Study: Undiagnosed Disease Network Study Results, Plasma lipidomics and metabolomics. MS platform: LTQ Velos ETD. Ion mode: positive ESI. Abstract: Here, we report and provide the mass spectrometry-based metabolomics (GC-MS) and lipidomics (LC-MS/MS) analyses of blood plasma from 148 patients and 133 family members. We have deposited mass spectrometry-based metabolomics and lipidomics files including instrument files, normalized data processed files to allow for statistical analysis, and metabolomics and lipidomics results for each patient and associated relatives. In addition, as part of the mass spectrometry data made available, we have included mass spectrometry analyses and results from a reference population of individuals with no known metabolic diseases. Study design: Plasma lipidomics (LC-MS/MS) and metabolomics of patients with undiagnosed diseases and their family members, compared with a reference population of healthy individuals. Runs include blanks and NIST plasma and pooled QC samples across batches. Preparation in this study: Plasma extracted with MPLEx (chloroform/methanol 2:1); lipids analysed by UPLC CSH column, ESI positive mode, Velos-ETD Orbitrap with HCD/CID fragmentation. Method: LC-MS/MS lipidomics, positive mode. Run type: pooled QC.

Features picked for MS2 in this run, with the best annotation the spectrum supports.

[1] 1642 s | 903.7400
95.0851 14 C7H11+
109.1008 6
121.1007 7
135.1170 8 C10H15+
263.2366 9 C18H31O+
265.2512 8 C18H33O+
303.2293 7 C18H32NaO2+
599.5023 86
601.5179 139
603.5309 11
621.4843 130
623.5001 178
625.5171 16
903.7397 999 precursor
-> C57H100NaO6+; most likely C57H100O6 as [M+Na]+. No structure assigned. Class: Glycerolipids.

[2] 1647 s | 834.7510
95.0851 292 C7H11+
97.1007 119 C7H13+
109.1009 220 C8H13+
121.1009 142 C9H13+
123.1165 144 C9H15+
135.1167 154 C10H15+
265.2521 138 C18H33O+
535.4709 999 C34H63O4+
537.4871 649 C34H65O4+
549.4866 446 C35H65O4+
561.4869 789 C36H65O4+
563.5024 632 C36H67O4+
575.5020 794 C37H67O4+
589.5186 270 C38H69O4+
-> [M+NH4]+ of TG 49:2, C52H96O6 (rule-based lipid annotation).

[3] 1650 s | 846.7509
95.0851 229 C7H11+
109.1008 155 C8H13+
121.1008 131 C9H13+
123.1166 106 C9H15+
135.1165 109 C10H15+
239.2367 180 C16H31O+
243.2101 110 C18H27+
261.2209 135 C18H29O+
313.2732 277 C19H37O3+
547.4712 123 C35H63O4+
549.4865 213 C35H65O4+
551.5026 840 C35H67O4+
573.4863 999 C37H65O4+
575.5020 153 C37H67O4+
-> Lipid: TG 50:3 (C53H96O6, [M+NH4]+). Sum composition; the individual chains are not resolved.

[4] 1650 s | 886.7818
95.0851 218 C7H11+
107.0849 69 C8H11+
109.1009 151 C8H13+
121.1009 143 C9H13+
123.1165 113 C9H15+
135.1167 132 C10H15+
137.1319 69 C10H17+
251.2363 74 C17H31O+
263.2369 110 C18H31O+
265.2520 105 C18H33O+
587.5029 602 C38H67O4+
589.5189 999 C38H69O4+
599.5049 281
601.5173 554 C39H69O4+
-> Lipid: TG 53:4 (C56H100O6, [M+NH4]+). Only the total of carbons and double bonds is known.

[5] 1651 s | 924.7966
95.0852 964 C7H11+
109.1009 697 C8H13+
121.1010 611 C9H13+
135.1167 510 C10H15+
575.5024 999 C37H67O4+
576.5057 777
601.5182 515 C39H69O4+
602.5215 460
625.5177 626 C41H69O4+
626.5224 579
627.5340 824 C41H71O4+
628.5377 811
651.5334 606 C43H71O4+
652.5367 567
-> Level 3: TG 56:6 | C59H102O6 | [M+NH4]+. Only the total of carbons and double bonds is known.

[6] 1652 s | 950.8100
91.0538 316 C7H7+
93.0695 333 C7H9+
95.0852 735 C7H11+
109.1009 512 C8H13+
119.0853 320 C9H11+
121.1010 471 C9H13+
133.1010 333 C10H13+
135.1167 452 C10H15+
601.5184 999 C39H69O4+
602.5219 561
651.5338 750 C43H71O4+
652.5372 452
653.5498 815 C43H73O4+
654.5535 478
-> Level 3: TG 58:7 | C61H104O6 | [M+NH4]+. Only the total of carbons and double bonds is known.

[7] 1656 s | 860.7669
95.0850 286 C7H11+
109.1008 209 C8H13+
121.1009 147 C9H13+
123.1165 146 C9H15+
135.1165 139 C10H15+
263.2363 141 C18H31O+
265.2520 137 C18H33O+
339.2883 131 C21H39O3+
561.4867 744 C36H65O4+
563.5021 999 C36H67O4+
575.5017 377 C37H67O4+
587.5020 404 C38H67O4+
601.5174 624 C39H69O4+
603.5328 122 C39H71O4+
-> Level 3: TG 51:3 | C54H98O6 | [M+NH4]+.

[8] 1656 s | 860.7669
537.5629 22
561.5939 709 C39H77O+
563.5771 999 C38H75O2+
565.5702 70 C41H73+
573.5611 115 C39H73O2+
575.6001 419
577.5936 84
587.5745 585 C40H75O2+
589.5757 126
591.6152 22
601.5904 853 C41H77O2+
603.6078 381 C41H79O2+
825.8445 155
843.8405 977
-> The ion is C54H102NO6+.

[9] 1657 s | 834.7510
95.0851 276 C7H11+
109.1008 270 C8H13+
121.1009 161 C9H13+
123.1165 178 C9H15+
135.1166 143 C10H15+
313.2733 221 C19H37O3+
339.2884 159 C21H39O3+
535.4709 356 C34H63O4+
537.4869 935 C34H65O4+
561.4866 999 C36H65O4+
563.5024 217 C36H67O4+
575.5023 749 C37H67O4+
577.5176 518 C37H69O4+
834.7524 641 precursor
-> triacylglycerol; TG 49:2; C52H96O6; [M+NH4]+. Sum composition; the individual chains are not resolved.

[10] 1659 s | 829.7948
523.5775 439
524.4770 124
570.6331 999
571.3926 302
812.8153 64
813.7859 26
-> No annotation.

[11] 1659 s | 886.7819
95.0851 245 C7H11+
109.1008 171 C8H13+
121.1009 116 C9H13+
123.1166 104 C9H15+
135.1165 99 C10H15+
149.1323 79 C11H17+
263.2363 148 C18H31O+
265.2520 76 C18H33O+
587.5023 363 C38H67O4+
589.5183 999 C38H69O4+
591.5341 182 C38H71O4+
599.5025 501 C39H67O4+
601.5177 220 C39H69O4+
606.6176 83 C40H80NO2+
-> Level 3: TG 53:4 | C56H100O6 | [M+NH4]+. Only the total of carbons and double bonds is known.

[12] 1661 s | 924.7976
91.0538 201 C7H7+
95.0851 316 C7H11+
109.1009 226 C8H13+
119.0852 213 C9H11+
121.1009 245 C9H13+
133.1009 233 C10H13+
135.1166 202 C10H15+
203.1791 343 C15H23+
265.2521 225 C18H33O+
339.2885 414 C21H39O3+
577.5186 242 C37H69O4+
603.5335 999 C39H71O4+
625.5176 447 C41H69O4+
651.5344 196 C43H71O4+
-> Level 3: TG 56:6 | C59H102O6 | [M+NH4]+. Only the total of carbons and double bonds is known.

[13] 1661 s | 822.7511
95.0851 148 C7H11+
97.1006 54 C7H13+
109.1008 109 C8H13+
111.1165 50 C8H15+
123.1165 74 C9H15+
135.1166 41 C10H15+
211.2051 76 C14H27O+
239.2364 102 C16H31O+
265.2513 114 C18H33O+
313.2742 37
523.4709 739 C33H63O4+
549.4863 999 C35H65O4+
551.5027 156 C35H67O4+
577.5177 645 C37H69O4+
-> Level 3: TG 48:1 | C51H96O6 | [M+NH4]+.

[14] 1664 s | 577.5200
95.0852 363 C7H11+
97.1008 157 C7H13+
109.1009 274 C8H13+
111.1165 79 C8H15+
121.1010 147 C9H13+
123.1166 140 C9H15+
135.1167 155 C10H15+
137.1324 70 C10H17+
149.1323 79 C11H17+
151.1480 48 C11H19+
239.2368 125 C16H31O+
247.2417 72 C18H31+
265.2524 169 C18H33O+
577.5172 999 precursor
-> The ion is C37H69O4+. Class: Glycerolipids.

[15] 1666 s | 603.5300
93.0695 123 C7H9+
95.0852 526 C7H11+
97.1008 238 C7H13+
107.0853 120 C8H11+
109.1010 369 C8H13+
111.1166 125 C8H15+
121.1011 348 C9H13+
123.1167 195 C9H15+
135.1167 354 C10H15+
137.1324 96 C10H17+
149.1324 188 C11H17+
247.2420 150 C18H31+
265.2525 318 C18H33O+
603.5314 999 precursor
-> The ion is C39H71O4+. Class: Glycerolipids.

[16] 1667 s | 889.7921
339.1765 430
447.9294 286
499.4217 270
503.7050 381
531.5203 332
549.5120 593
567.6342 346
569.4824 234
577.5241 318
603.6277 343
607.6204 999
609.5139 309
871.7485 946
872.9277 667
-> No confident match or formula.

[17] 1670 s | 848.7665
95.0851 122 C7H11+
97.1007 38
109.1008 92 C8H13+
121.1008 35
123.1166 74 C9H15+
137.1324 39
239.2365 110 C16H31O+
263.2365 69 C18H31O+
313.2732 54 C19H37O3+
549.4865 163 C35H65O4+
551.5026 562 C35H67O4+
575.5020 999 C37H67O4+
577.5169 94 C37H69O4+
603.5329 47 C39H71O4+
-> [M+NH4]+ of TG 50:2, C53H98O6 (rule-based lipid annotation). Sum composition; the individual chains are not resolved.

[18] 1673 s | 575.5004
93.0694 118 C7H9+
95.0851 710 C7H11+
97.1007 156 C7H13+
107.0851 99 C8H11+
109.1008 499 C8H13+
121.1009 177 C9H13+
123.1166 305 C9H15+
135.1166 145 C10H15+
137.1323 163 C10H17+
149.1323 95 C11H17+
161.1321 93 C12H17+
239.2366 130 C16H31O+
263.2364 269 C18H31O+
575.5021 999 precursor
-> C37H67O4+; most likely C37H68O5 as [M+H-H2O]+. No structure assigned. Class: Glycerolipids.

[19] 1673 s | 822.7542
95.0850 202 C7H11+
97.1008 88 C7H13+
109.1008 156 C8H13+
121.1009 100 C9H13+
123.1165 108 C9H15+
135.1166 89 C10H15+
211.2051 78 C14H27O+
239.2366 136 C16H31O+
265.2519 82 C18H33O+
313.2731 147 C19H37O3+
523.4713 681 C33H63O4+
549.4865 999 C35H65O4+
551.5025 426 C35H67O4+
577.5178 463 C37H69O4+
-> Lipid: TG 48:1 (C51H96O6, [M+NH4]+). Sum composition; the individual chains are not resolved.

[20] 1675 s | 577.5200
93.0695 88 C7H9+
95.0851 677 C7H11+
97.1008 260 C7H13+
109.1009 473 C8H13+
111.1165 122 C8H15+
121.1010 263 C9H13+
123.1166 240 C9H15+
135.1166 244 C10H15+
137.1323 112 C10H17+
149.1323 132 C11H17+
239.2367 141 C16H31O+
247.2415 101 C18H31+
265.2521 204 C18H33O+
577.5175 999 precursor
-> The ion is C37H69O4+. Class: Glycerolipids.

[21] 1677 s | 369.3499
95.0851 76 C7H11+
109.1008 98 C8H13+
123.1165 60 C9H15+
135.1166 145 C10H15+
147.1166 193 C11H15+
149.1322 87 C11H17+
161.1322 194 C12H17+
175.1478 98 C13H19+
189.1634 68 C14H21+
215.1792 76 C16H23+
243.2102 84 C18H27+
257.2260 60 C19H29+
259.2415 78 C19H31+
369.3508 999 precursor
-> The ion is C27H45+. Class: Steroids and steroid derivatives.

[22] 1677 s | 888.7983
95.0851 169 C7H11+
97.1008 82 C7H13+
109.1009 126 C8H13+
121.1010 87 C9H13+
123.1166 75 C9H15+
135.1166 99 C10H15+
149.1324 60 C11H17+
247.2421 54 C18H31+
263.2363 55 C18H31O+
265.2522 175 C18H33O+
589.5184 999 C38H69O4+
591.5346 400 C38H71O4+
601.5176 341 C39H69O4+
603.5334 294 C39H71O4+
-> [M+NH4]+ of TG 53:3, C56H102O6 (rule-based lipid annotation). Sum composition; the individual chains are not resolved.

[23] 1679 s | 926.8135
95.0851 765 C7H11+
109.1008 543 C8H13+
121.1008 450 C9H13+
135.1165 408 C10H15+
203.1791 406 C15H23+
315.2678 876 C22H35O+
316.2712 435
577.5182 885 C37H69O4+
578.5212 999
604.5385 380 C39H72O4+•
627.5327 643 C41H71O4+
628.5377 919
653.5481 478 C43H73O4+
654.5518 881
-> triacylglycerol; TG 56:5; C59H104O6; [M+NH4]+.

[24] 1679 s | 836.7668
95.0851 179 C7H11+
97.1007 66 C7H13+
109.1009 125 C8H13+
123.1165 80 C9H15+
225.2211 62 C15H29O+
239.2365 93 C16H31O+
265.2521 121 C18H33O+
537.4872 808 C34H65O4+
549.4866 131 C35H65O4+
551.5031 146 C35H67O4+
563.5026 999 C36H67O4+
565.5172 63 C36H69O4+
577.5179 625 C37H69O4+
591.5334 90 C38H71O4+
-> Lipid: TG 49:1 (C52H98O6, [M+NH4]+). Sum composition; the individual chains are not resolved.

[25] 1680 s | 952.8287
95.0852 467 C7H11+
109.1009 331 C8H13+
121.1010 355 C9H13+
133.1009 191 C10H13+
135.1167 305 C10H15+
265.2522 350 C18H33O+
315.2678 213 C22H35O+
339.2891 230 C21H39O3+
577.5187 382 C37H69O4+
603.5339 716 C39H71O4+
604.5374 281
653.5497 999 C43H73O4+
654.5532 429
679.5651 308 C45H75O4+
-> Level 3: TG 58:6 | C61H106O6 | [M+NH4]+.

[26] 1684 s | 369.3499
95.0851 44 C7H11+
109.1008 63 C8H13+
135.1165 102 C10H15+
147.1166 121 C11H15+
149.1322 58 C11H17+
161.1322 128 C12H17+
175.1477 62 C13H19+
189.1633 47 C14H21+
203.1790 43 C15H23+
215.1790 52 C16H23+
243.2100 57 C18H27+
257.2259 46 C19H29+
259.2415 52 C19H31+
369.3507 999 precursor
-> The ion is C27H45+. Class: Steroids and steroid derivatives.

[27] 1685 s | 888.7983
95.0851 286 C7H11+
97.1007 105 C7H13+
109.1008 196 C8H13+
121.1009 145 C9H13+
123.1165 132 C9H15+
135.1165 131 C10H15+
263.2363 141 C18H31O+
265.2518 177 C18H33O+
575.5026 101 C37H67O4+
589.5182 999 C38H69O4+
591.5339 898 C38H71O4+
601.5176 708 C39H69O4+
603.5327 176 C39H71O4+
615.5342 131 C40H71O4+
-> Lipid: TG 53:3 (C56H102O6, [M+NH4]+).

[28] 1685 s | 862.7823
95.0851 257 C7H11+
97.1008 103 C7H13+
109.1009 207 C8H13+
121.1010 106 C9H13+
123.1166 126 C9H15+
135.1166 116 C10H15+
265.2522 147 C18H33O+
561.4873 108 C36H65O4+
563.5028 999 C36H67O4+
565.5178 636 C36H69O4+
575.5024 501 C37H67O4+
577.5182 378 C37H69O4+
589.5186 820 C38H69O4+
603.5334 357 C39H71O4+
-> triacylglycerol; TG 51:2; C54H100O6; [M+NH4]+.

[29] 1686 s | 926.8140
91.0537 189 C7H7+
95.0852 347 C7H11+
109.1010 176 C8H13+
119.0851 170 C9H11+
121.1010 215 C9H13+
133.1012 149 C10H13+
203.1790 345 C15H23+
269.2251 187 C20H29+
339.2881 337 C21H39O3+
341.3048 323 C21H41O3+
603.5292 146
605.5490 999 C39H73O4+
625.5198 209 C41H69O4+
627.5331 299 C41H71O4+
-> Lipid: TG 56:5 (C59H104O6, [M+NH4]+). Sum composition; the individual chains are not resolved.

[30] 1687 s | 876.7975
95.0851 95 C7H11+
97.1007 49 C7H13+
109.1008 74 C8H13+
111.1165 24
121.1009 51 C9H13+
123.1165 39
135.1166 57 C10H15+
149.1320 30
239.2366 48 C16H31O+
247.2415 46 C18H31+
265.2520 154 C18H33O+
339.2885 28
577.5178 999 C37H69O4+
603.5332 521 C39H71O4+
-> triacylglycerol; TG 52:2; C55H102O6; [M+NH4]+. Only the total of carbons and double bonds is known.

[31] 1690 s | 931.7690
95.0852 11 C7H11+
265.2520 11 C18H33O+
327.2289 21 C20H32NaO2+
339.2886 24 C21H39O3+
341.3046 20 C21H41O3+
605.5495 84 C39H73O4+
625.5180 44
627.5321 120
628.5375 15
647.4998 143 C41H68NaO4+
648.5054 19
649.5159 130
650.5213 17
931.7708 999 precursor
-> C59H104NaO6+; most likely C59H104O6 as [M+Na]+. No structure assigned. Class: Glycerolipids.

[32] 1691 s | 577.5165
95.0852 387 C7H11+
97.1008 165 C7H13+
109.1009 287 C8H13+
111.1165 90 C8H15+
121.1010 156 C9H13+
123.1166 147 C9H15+
135.1167 164 C10H15+
137.1324 72 C10H17+
149.1323 88 C11H17+
151.1480 52 C11H19+
239.2368 139 C16H31O+
247.2416 92 C18H31+
265.2522 205 C18H33O+
577.5184 999 precursor
-> The ion is C37H69O4+. Class: Glycerolipids.

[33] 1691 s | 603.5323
93.0695 85 C7H9+
95.0852 413 C7H11+
97.1008 233 C7H13+
107.0852 100 C8H11+
109.1009 304 C8H13+
111.1165 134 C8H15+
121.1010 340 C9H13+
123.1166 128 C9H15+
135.1167 355 C10H15+
149.1324 190 C11H17+
163.1480 75 C12H19+
247.2417 203 C18H31+
265.2522 407 C18H33O+
603.5339 999 precursor
-> The ion is C39H71O4+. Class: Glycerolipids.
